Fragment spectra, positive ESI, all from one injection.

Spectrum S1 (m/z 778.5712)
strong (>30%): 637.5560 [C43H73O3+] 778.5759 [precursor]
medium (5-30%): 389.3058 [C25H41O3+] 579.5338 [C37H71O4+] 720.5522
weak (<5%): 390.2779 392.2933 512.3141
ID: Composition C45H81NO7P+; not identified further. Likely class: Glycerophospholipids. It comes off at 7.2 min.

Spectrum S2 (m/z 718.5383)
strong (>30%): 577.5179 [C37H69O4+]
medium (5-30%): 184.0740 [C5H15NO4P+]
weak (<5%): 603.5480 [C36H76O4P+]
ID: Composition C39H77NO8P+; not identified further. It comes off at 6.8 min.

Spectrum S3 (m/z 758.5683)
strong (>30%): 184.0739 [C5H15NO4P+] 758.5688 [precursor]
medium (5-30%): 125.0005 [C2H6O4P+] 756.1675
weak (<5%): 86.0987 184.8556 496.3386
ID: PC 34:2, C42H80NO8P, [M+H]+; phosphatidylcholine by its class-specific fragments. Sum composition; the individual chains are not resolved. It comes off at 6.2 min.

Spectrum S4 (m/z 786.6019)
strong (>30%): 184.0736 [C5H15NO4P+] 786.6008 [precursor]
medium (5-30%): 784.1104
weak (<5%): 86.0986 125.0003 [C2H6O4P+] 184.8557 524.3696 [C26H55NO7P+]
ID: Fragments are those of a phosphatidylcholine. Mass fits PC 36:2, C44H84NO8P, as [M+H]+. It comes off at 6.8 min.

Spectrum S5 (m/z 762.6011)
strong (>30%): 184.0732 [C5H15NO4P+] 762.5995 [precursor]
medium (5-30%): 760.1840
weak (<5%): 86.0985 124.9999 [C2H6O4P+] 184.8550 510.3539 [C25H53NO7P+]
ID: Fragments are those of a phosphatidylcholine. Mass fits PC 34:0, C42H84NO8P, as [M+H]+. It comes off at 7.1 min.

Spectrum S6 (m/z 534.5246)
strong (>30%): 264.2689 [C18H34N+] 534.5247 [precursor]
medium (5-30%): 252.2683 [C17H34N+] 282.2791 [C18H36NO+] 516.5134 [C35H66NO+ loss of H2O]
weak (<5%): 504.5127 [C34H66NO+ loss of CH2O]
ID: Composition C35H68NO2+; not identified further. Likely class: Sphingolipids. It comes off at 7.1 min.

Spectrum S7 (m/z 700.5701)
strong (>30%): 264.2688 [C18H34N+] 520.5099 [C34H66NO2+] 682.5610 [C40H76NO7+ loss of H2O] 700.5746 [precursor]
medium (5-30%): 282.2801 [C18H36NO+] 502.4964 [C34H64NO+] 538.5204 [C34H68NO3+]
weak (<5%): 252.2691 [C17H34N+]
ID: [M+H]+ of HexCer 18:1;O2/16:0, C40H77NO8 (rule-based lipid annotation). It comes off at 6.1 min.

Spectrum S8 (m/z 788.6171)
strong (>30%): 184.0739 [C5H15NO4P+] 788.6163 [precursor]
weak (<5%): 125.0003 [C2H6O4P+] 786.1165
ID: Lipid: PC 36:1 (C44H86NO8P, [M+H]+). It comes off at 7.2 min.

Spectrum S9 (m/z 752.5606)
strong (>30%): 361.2732 [C23H37O3+] 752.5580 [precursor]
medium (5-30%): 392.2905 [C20H43NO4P+] 611.5394 [C41H71O3+]
weak (<5%): 203.1791 [C15H23+] 294.3162 307.3034 369.3499 [C27H45+] 389.3057 [C25H41O3+] 484.2831 [C25H43NO6P+] 734.5437 [C43H77NO6P+ loss of H2O]
ID: [M+H]+ of PE O-38:5, C43H78NO7P. It comes off at 7.3 min.

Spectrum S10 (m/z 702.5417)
strong (>30%): 264.2686 [C18H34N+] 313.2721 [C19H37O3+] 339.2894 [C21H39O3+] 702.5417 [precursor]
medium (5-30%): 252.2686 [C17H34N+] 282.2787 [C18H36NO+] 364.2607 [C18H39NO4P+] 390.2748 [C20H41NO4P+] 561.5236 [C37H69O3+]
weak (<5%): 257.2529 266.2861 [C18H36N+] 311.2584 [C19H35O3+] 392.2921 [C20H43NO4P+] 462.2943 684.5417 700.3375
ID: C39H77NO7P+; most likely C39H76NO7P as [M+H]+. No structure assigned. Likely class: Glycerophospholipids. It comes off at 7.1 min.

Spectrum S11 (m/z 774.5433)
strong (>30%): 385.2738 774.5437 [precursor]
medium (5-30%): 184.0730 [C5H15NO4P+] 390.2769 633.5240 [C43H69O3+]
weak (<5%): 292.3004 508.2803 [C27H43NO6P+] 756.5287 [C45H75NO6P+ loss of H2O] 760.5830 772.0819
ID: Composition C45H77NO7P+; not identified further. It comes off at 6.6 min.

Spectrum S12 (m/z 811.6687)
strong (>30%): 184.0741 [C5H15NO4P+] 811.6676 [precursor]
medium (5-30%): 793.6593 [C47H90N2O5P+ loss of H2O] 809.0938
weak (<5%): 125.0000 [C2H6O4P+]
ID: Level 3: SM 42:3;O2 | C47H91N2O6P | [M+H]+. Sum composition; the individual chains are not resolved. It comes off at 7.2 min.

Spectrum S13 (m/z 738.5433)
strong (>30%): 361.2726 [C23H37O3+] 738.5424 [precursor]
medium (5-30%): 378.2755 [C19H41NO4P+] 597.5220 [C40H69O3+]
weak (<5%): 203.1799 [C15H23+] 293.2798 720.5571
ID: C42H77NO7P+; most likely C42H76NO7P as [M+H]+. No structure assigned. Likely class: Glycerophospholipids. It comes off at 6.9 min.

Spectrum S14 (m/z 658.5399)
strong (>30%): 337.2743 [C21H37O3+] 641.5135 [C41H69O5+ loss of NH3] 658.5405 [precursor]
medium (5-30%): 269.2265 [C20H29+] 287.2370 [C20H31O+] 361.2738 [C23H37O3+] 623.5045 [C41H67O4+ loss of H2O + NH3]
weak (<5%): 203.1796 [C15H23+]
ID: Head-group and chain ions give diacylglycerol: DG 18:2_20:4, C41H68O5, [M+NH4]+. It comes off at 7.2 min.

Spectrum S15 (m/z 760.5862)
strong (>30%): 184.0743 [C5H15NO4P+] 760.5862 [precursor]
medium (5-30%): 758.1763
weak (<5%): 125.0007 [C2H6O4P+] 496.3403
ID: Level 3: PC 34:1 | C42H82NO8P | [M+H]+. Only the total of carbons and double bonds is known. It comes off at 6.6 min.

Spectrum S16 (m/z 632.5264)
strong (>30%): 335.2560 [C21H35O3+] 337.2740 [C21H37O3+] 597.4861 [C39H65O4+ loss of H2O + NH3] 615.4991 [C39H67O5+ loss of NH3] 632.5246 [precursor]
medium (5-30%): 163.1504 243.2126 [C18H27+] 261.2201 [C18H29O+] 263.2354 [C18H31O+] 311.2578 [C19H35O3+] 339.2931 523.4411
weak (<5%): 135.1183 149.1380 173.1297 259.2057 287.2351 [C20H31O+] 361.2809 506.3767 523.4692 [C33H63O4+]
ID: Fragments are those of a diacylglycerol. Mass fits DG 18:2_18:3, C39H66O5, as [M+NH4]+. It comes off at 7.0 min.

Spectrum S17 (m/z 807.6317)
strong (>30%): 807.6356 [precursor]
medium (5-30%): 184.0731 624.5692 748.5640 [C42H80NNaO6P+ loss of C3H9N]
weak (<5%): 185.0762 504.3399 [C24H52NNaO6P+] 505.3215 584.5606 665.4575 720.5596
ID: [M+Na]+ of SM 40:2;O2, C45H89N2O6P. It comes off at 7.2 min.

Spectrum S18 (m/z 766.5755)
strong (>30%): 766.5735 [precursor]
medium (5-30%): 184.0737 [C5H15NO4P+] 625.5194
weak (<5%): 339.2892 [C21H39O3+] 526.3295 581.5415 764.1367
ID: Level 3: PC O-36:5 | C44H80NO7P | [M+H]+. It comes off at 6.4 min.

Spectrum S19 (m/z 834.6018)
strong (>30%): 184.0735 [C5H15NO4P+] 834.5976 [precursor]
medium (5-30%): 831.9524
weak (<5%): 86.0990 125.0004 [C2H6O4P+] 184.8561 184.9662 185.0726 524.3697 550.3276 651.5328
ID: Level 3: PC 40:6 | C48H84NO8P | [M+H]+. It comes off at 6.7 min.

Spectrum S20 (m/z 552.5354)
strong (>30%): 264.2689 [C18H34N+] 534.5243 [C35H68NO2+ loss of H2O]
medium (5-30%): 252.2687 [C17H34N+] 282.2791 [C18H36NO+] 504.5138 [C34H66NO+ loss of CH4O2] 516.5137 [C35H66NO+ loss of 2 H2O] 552.5344 [precursor]
weak (<5%): 270.2784
ID: [M+H]+ of Cer 18:1;O2/17:0, C35H69NO3 (rule-based lipid annotation). It comes off at 7.1 min.

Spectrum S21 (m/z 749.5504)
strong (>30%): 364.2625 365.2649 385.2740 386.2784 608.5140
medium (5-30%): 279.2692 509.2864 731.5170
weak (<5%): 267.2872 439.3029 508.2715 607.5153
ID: No confident match or formula. It comes off at 6.6 min.

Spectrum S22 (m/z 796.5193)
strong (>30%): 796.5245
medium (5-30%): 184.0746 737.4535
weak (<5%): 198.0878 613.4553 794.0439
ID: Unknown. It comes off at 6.3 min.

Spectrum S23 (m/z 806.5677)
strong (>30%): 184.0734 [C5H15NO4P+] 806.5662 [precursor]
medium (5-30%): 804.0096
weak (<5%): 86.0987 125.0004 [C2H6O4P+] 184.8561 184.9662 185.0727 185.1706 496.3385 550.3269
ID: Fragments are those of a phosphatidylcholine. Mass fits PC 38:6, C46H80NO8P, as [M+H]+. Only the total of carbons and double bonds is known. It comes off at 6.1 min.

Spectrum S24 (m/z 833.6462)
strong (>30%): 833.6521 [precursor]
medium (5-30%): 650.5859 774.5776 [C44H82NNaO6P+ loss of C3H9N]
weak (<5%): 184.0729 628.5398 639.4971 650.5187 830.9976
ID: [M+Na]+ of SM 42:3;O2, C47H91N2O6P. It comes off at 7.4 min.

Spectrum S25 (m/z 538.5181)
strong (>30%): 264.2686 [C18H34N+] 281.0524 282.0525 283.0495 417.0358 505.1053 520.5105 [C34H66NO2+ loss of H2O] 521.1390
medium (5-30%): 147.0651 148.0676 221.0838 265.0213 282.2791 [C18H36NO+] 299.0637 326.9667 327.9675 328.9654 341.0154 343.0173 415.0362 502.5050 504.1061
ID: Fragments are those of a ceramide. Mass fits Cer 18:1;O2/16:0, C34H67NO3, as [M+H]+. It comes off at 6.8 min.

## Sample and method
Study organism: Homo sapiens/Rattus norvegicus
Study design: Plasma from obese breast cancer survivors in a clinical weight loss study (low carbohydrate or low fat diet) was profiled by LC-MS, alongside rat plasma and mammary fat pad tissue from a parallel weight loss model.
Run details: method: QTOF positive mode
Data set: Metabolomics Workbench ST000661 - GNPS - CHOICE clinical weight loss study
